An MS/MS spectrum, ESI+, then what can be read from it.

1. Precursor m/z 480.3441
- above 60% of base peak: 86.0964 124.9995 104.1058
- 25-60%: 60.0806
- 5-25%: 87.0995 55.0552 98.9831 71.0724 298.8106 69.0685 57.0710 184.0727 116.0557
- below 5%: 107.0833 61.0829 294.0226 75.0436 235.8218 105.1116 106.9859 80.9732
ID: Fragments: 184.0727 C5H15NO4P+, 124.9995 C2H6O4P+, 104.1058 C5H14NO+, 98.9831 H4O4P+, 86.0964 C5H12N+, 60.0806 C3H10N+. C24H51NO6P+; most likely C24H50NO6P as [M+H]+. No structure assigned. Estimated probability 0.86. Observed at 1.8 min.

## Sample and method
Organism: Tunicata
MS platform: 6545 Q-TOF LC/MS
Preparation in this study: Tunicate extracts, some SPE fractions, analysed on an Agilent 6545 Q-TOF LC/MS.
Material: tunicate
Method: Agilent 6545 Q-TOF LC/MS
Study: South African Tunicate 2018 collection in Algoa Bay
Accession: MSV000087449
